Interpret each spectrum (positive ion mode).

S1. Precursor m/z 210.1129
strong (>30%): 101.0599 [C5H9O2+] 110.0603 [C6H8NO+] 210.1130 [precursor]
medium (5-30%): 55.0548 [C4H7+] 83.0494 [C5H7O+] 106.0290 [C6H4NO+] 111.0555 111.0636 147.0478 164.1074 [C10H14NO+] 189.0077 193.1343
weak (<5%): 59.0497 [C3H7O+] 70.0655 [C4H8N+] 86.0966 [C5H12N+] 87.0443 [C4H7O2+] 89.0598 109.0762 119.0527 126.0555 126.0917 140.0714 148.0513 149.0599 151.0393 152.0709 164.0708 165.0581 166.0864 170.9967 187.9174 188.9249 193.0980 193.9306 194.0932 194.1378
Assignment: Ion formula C11H16NO3+; adduct and structure open. It comes off at 0.5 min.

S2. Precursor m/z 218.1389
strong (>30%): 101.0599 [C5H9O2+] 126.0917 [C7H12NO+] 144.1023 [C7H14NO2+] 218.1389 [precursor]
medium (5-30%): 55.0548 [C4H7+] 60.0449 [C2H6NO+] 83.0493 [C5H7O+] 86.0965 [C5H12N+] 90.0551 [C3H8NO2+] 98.0966 [C6H12N+] 118.0865 [C5H12NO2+] 127.0950 132.1023 [C6H14NO2+] 154.0865 [C8H12NO2+] 172.9525 173.1288 202.1081 [C9H16NO4+]
weak (<5%): 72.0811 100.0759 102.0633 116.0345 145.1057 154.9418 172.0760 172.0969 176.9722 190.1076 190.9635 194.9740
Assignment: Ion formula C10H20NO4+; adduct and structure open. It comes off at 0.6 min.

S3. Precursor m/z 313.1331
strong (>30%): 167.0930 [C7H11N4O+]
medium (5-30%): 99.0442 [C5H7O2+] 122.0716 [C6H8N3+] 139.0983 [C6H11N4+] 147.0478 [C6H11O2S+] 168.0961 313.1330 [precursor]
weak (<5%): 81.0450 101.0421 123.0792 129.0370 267.1272 308.7006
Assignment: Ion C13H21N4O3S+; neutral C13H20N4O3S, RDBE 6; structure open. It comes off at 0.7 min.

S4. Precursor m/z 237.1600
strong (>30%): 55.0548 [C4H7+] 101.0599 [C5H9O2+] 137.1077 [C8H13N2+] 237.1600 [precursor]
medium (5-30%): 59.0496 [C3H7O+] 83.0494 [C5H7O+] 90.9767 121.0651 [C8H9O+] 132.0482 138.0555 [C7H8NO2+] 138.1112 192.0657 213.9229
weak (<5%): 56.0581 72.0811 86.0603 [C4H8NO+] 86.0964 [C5H12N+] 89.0598 96.0447 102.0632 126.1282 133.0863 175.1238 177.0659 183.9118 193.1085 193.1335 [C11H17N2O+]
Assignment: Ion formula C13H21N2O2+; adduct and structure open. It comes off at 0.8 min.

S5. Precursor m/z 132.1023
strong (>30%): 72.9374 86.0966 [C5H12N+]
medium (5-30%): 69.0702 [C5H9+] 72.0811 [C4H10N+] 87.0998 90.9477 99.0033 106.9921 113.9640 122.0195 123.0793 125.0027 132.1024 [precursor]
weak (<5%): 73.9380 78.9972 86.0602 88.0216 88.0759 90.9032 97.0076 112.0217 114.0916 [C6H12NO+] 115.1231
Assignment: Likely formula C6H13NO2 ([M+H]+, ion C6H14NO2+). Likely class: Carboxylic acids and derivatives. It comes off at 0.9 min.
Chance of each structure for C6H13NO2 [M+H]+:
  Leucine, CC(C)CC(N)C(=O)O, p=29%
  Isoleucine, CCC(C)C(N)C(=O)O, p=12%
  Norleucine, CCCCC(N)C(=O)O, p=5%
  something else, p=54%

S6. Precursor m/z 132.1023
strong (>30%): 72.9375 86.0966 [C5H12N+] 113.9639
medium (5-30%): 72.0812 [C4H10N+] 90.9477 106.9921 114.0916 [C6H12NO+] 122.0196 125.0029 132.1025 [precursor]
weak (<5%): 69.0703 [C5H9+] 73.9379 86.0601 87.0999 88.0041 88.0215 88.0758 90.9033 92.9498 97.0076 99.0034 114.0553 115.1234 115.9643 123.0795
Assignment: Likely formula C6H13NO2 ([M+H]+, ion C6H14NO2+). It comes off at 1.1 min.
Chance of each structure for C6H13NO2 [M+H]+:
  Leucine, CC(C)CC(N)C(=O)O, p=29%
  Isoleucine, CCC(C)C(N)C(=O)O, p=12%
  Norleucine, CCCCC(N)C(=O)O, p=5%
  something else, p=54%

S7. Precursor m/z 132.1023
strong (>30%): 72.9375 86.0966 [C5H12N+] 113.9639
medium (5-30%): 72.0811 [C4H10N+] 87.1000 90.9478 106.9921 122.0195 125.0029 132.1024 [precursor]
weak (<5%): 69.0702 [C5H9+] 86.0602 87.0441 88.0043 88.0217 88.0758 90.9032 97.0076 99.0032 114.0915 115.1233 123.0794
Assignment: Likely formula C6H13NO2 ([M+H]+, ion C6H14NO2+). It comes off at 1.3 min.
Chance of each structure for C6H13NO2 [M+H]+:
  Leucine, CC(C)CC(N)C(=O)O, p=29%
  Isoleucine, CCC(C)C(N)C(=O)O, p=12%
  Norleucine, CCCCC(N)C(=O)O, p=5%
  something else, p=54%

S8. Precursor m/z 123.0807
strong (>30%): 79.0181 [C5H3O+] 88.0233 123.0807 [precursor]
medium (5-30%): 56.9653 70.0130 95.0492 [C6H7O+] 96.0445 100.0245
weak (<5%): 61.0078 67.0547 79.0545 [C6H7+] 80.0497 81.0146 81.0701 95.0857 [C7H11+] 105.0700
Assignment: Likely formula C8H10O ([M+H]+, ion C8H11O+). It comes off at 2.0 min.

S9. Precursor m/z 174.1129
strong (>30%): 100.1122 [C6H14N+] 106.9921 125.0029 156.1021 [C8H14NO2+]
medium (5-30%): 69.0703 [C5H9+] 83.0857 [C6H11+] 86.0966 [C5H12N+] 87.0442 [C4H7O2+] 95.0858 [C7H11+] 97.0078 97.0649 [C6H9O+] 111.0807 [C7H11O+] 128.1073 [C7H14NO+] 128.1437 130.0655 132.9030 133.9273 138.0917 [C8H12NO+] 139.0758 [C8H11O2+] 156.1389 157.1055 158.0027 174.1129 [precursor]
weak (<5%): 56.9554 61.9111 72.0809 [C4H10N+] 74.0606 85.0650 [C5H9O+] 131.0119
Assignment: Ion formula C8H16NO3+; adduct and structure open. It comes off at 2.1 min.

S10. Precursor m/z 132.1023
strong (>30%): 86.0966 [C5H12N+]
medium (5-30%): 72.0811 [C4H10N+] 72.9375 87.0999 90.9478 99.0034 113.9639 122.0196 125.0029
weak (<5%): 69.0702 [C5H9+] 86.0602 87.0443 88.0044 88.0214 88.0758 89.0020 97.0075 106.9921 108.9585 114.0914 115.1234 115.9644 123.0794 132.1024 [precursor]
Assignment: Likely formula C6H13NO2 ([M+H]+, ion C6H14NO2+). It comes off at 2.2 min.
Chance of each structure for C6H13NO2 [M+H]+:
  Leucine, CC(C)CC(N)C(=O)O, p=29%
  Isoleucine, CCC(C)C(N)C(=O)O, p=12%
  Norleucine, CCCCC(N)C(=O)O, p=5%
  something else, p=54%

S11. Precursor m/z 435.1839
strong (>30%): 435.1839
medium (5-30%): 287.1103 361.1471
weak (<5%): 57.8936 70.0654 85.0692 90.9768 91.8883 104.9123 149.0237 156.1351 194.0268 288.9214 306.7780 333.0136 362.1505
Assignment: Not annotated. It comes off at 2.2 min.

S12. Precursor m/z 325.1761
strong (>30%): 325.1760 [precursor]
medium (5-30%): 84.0810 [C5H10N+] 101.0598 [C5H9O2+] 112.0759 [C6H10NO+] 130.0866 [C6H12NO2+] 140.0710 [C7H10NO2+] 207.1133 [C11H15N2O2+] 225.1236 [C11H17N2O3+] 307.1660 [C16H23N2O4+]
weak (<5%): 55.0547 [C4H7+] 72.0809 [C4H10N+] 81.1092 83.0495 [C5H7O+] 91.0999 102.9290 181.0978 [C9H13N2O2+] 226.1262 308.1686
Assignment: Best ion formula, uncertain: C16H25N2O5+. It comes off at 2.4 min.

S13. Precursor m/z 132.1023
strong (>30%): 86.0966 [C5H12N+]
medium (5-30%): 69.0703 [C5H9+] 72.0811 [C4H10N+] 72.9374 87.0999 90.9478 99.0034 113.9640 122.0196 132.1023 [precursor]
weak (<5%): 86.0602 88.0044 88.0216 89.0022 97.0075 105.0701 106.9921 114.0916 115.1233 123.0794 125.0028
Assignment: Likely formula C6H13NO2 ([M+H]+, ion C6H14NO2+). Likely class: Carboxylic acids and derivatives. It comes off at 2.4 min.
Chance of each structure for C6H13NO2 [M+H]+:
  Leucine, CC(C)CC(N)C(=O)O, p=29%
  Isoleucine, CCC(C)C(N)C(=O)O, p=12%
  Norleucine, CCCCC(N)C(=O)O, p=5%
  something else, p=54%

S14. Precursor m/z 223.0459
strong (>30%): 93.0700 [C7H9+] 113.9639 121.0651 [C8H9O+] 141.9590 155.9750 159.9694 164.0711 205.0357 [C8H13O2S2+]
medium (5-30%): 58.0656 67.0546 [C5H7+] 79.0545 [C6H7+] 91.0544 [C7H7+] 95.0493 [C6H7O+] 95.0856 [C7H11+] 102.9672 [C3H3S2+] 104.9828 [C3H5S2+] 122.0604 123.0807 [C8H11O+] 125.0423 [C7H9S+] 131.9745 137.9645 139.0758 [C8H11O2+] 153.0369 [C8H9OS+] 156.9829 159.0299 [C7H11S2+] 159.9460 165.0548 169.0142 [C8H9S2+] 174.9937 177.9567 182.0814 182.9625 187.0252 [C8H11OS2+] 200.9728 206.0392 207.0317
Assignment: Likely formula C8H14O3S2 ([M+H]+, ion C8H15O3S2+). Likely class: Dithiolanes. It comes off at 2.5 min.
Chance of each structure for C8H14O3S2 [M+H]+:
  O=C(O)CCC(O)CC1CCSS1 (in silico), p=5%
  5-(dithiolan-3-yl)-3-hydroxypentanoic acid, O=C(O)CC(O)CCC1CCSS1, p=4%
  5-(1-oxodithiolan-3-yl)pentanoic acid, O=C(O)CCCCC1CC[S+]([O-])S1, p=4%
  something else, p=87%

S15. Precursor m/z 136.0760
strong (>30%): 81.0701 [C6H9+] 91.0543 [C7H7+] 95.0856 128.9511 136.0760 [precursor]
medium (5-30%): 55.9350 57.0704 59.9828 67.0547 [C5H7+] 79.0545 [C6H7+] 88.9685 91.8883 93.0703 [C7H9+] 94.0654 [C6H8N+] 95.0493 [C6H7O+] 103.0781 107.0857 108.0810 [C7H10N+] 109.0762 109.0890 109.1013 116.0057 118.0656 [C8H8N+] 123.9473
Assignment: Ion formula C8H10NO+; adduct and structure open. It comes off at 2.7 min.

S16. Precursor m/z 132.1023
strong (>30%): 86.0966 [C5H12N+]
medium (5-30%): 72.0811 [C4H10N+] 72.9374 87.0998 113.9640 122.0194
weak (<5%): 69.0702 86.0602 [C4H8NO+] 88.0043 88.0214 88.0236 88.0758 90.9478 99.0033 105.0700 114.0916 [C6H12NO+] 115.1231 125.0027 132.1021 [precursor]
Assignment: Likely formula C6H13NO2 ([M+H]+, ion C6H14NO2+). It comes off at 2.8 min.
Chance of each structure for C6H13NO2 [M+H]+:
  Leucine, CC(C)CC(N)C(=O)O, p=29%
  Isoleucine, CCC(C)C(N)C(=O)O, p=12%
  Norleucine, CCCCC(N)C(=O)O, p=5%
  something else, p=54%

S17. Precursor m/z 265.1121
strong (>30%): 122.0715 [C6H8N3+]
medium (5-30%): 123.0748 144.0482 [C6H10NOS+]
weak (<5%): 59.0496 81.0449 [C4H5N2+] 101.0598 119.0861 128.9540 144.0814 163.0760 165.1388
Assignment: Ion formula C12H17N4OS+; adduct and structure open. It comes off at 2.8 min.

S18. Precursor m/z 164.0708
strong (>30%): 136.0762 [C8H10NO+] 164.0708 [precursor]
medium (5-30%): 55.0548 [C4H7+] 57.0704 89.0598 105.0701 [C8H9+] 120.0810 [C8H10N+] 137.0793
weak (<5%): 100.0245 101.0963 107.0858 124.0871 139.9827 140.0714 141.9794 142.9785
Assignment: Ion formula C9H10NO2+; adduct and structure open. It comes off at 2.9 min.
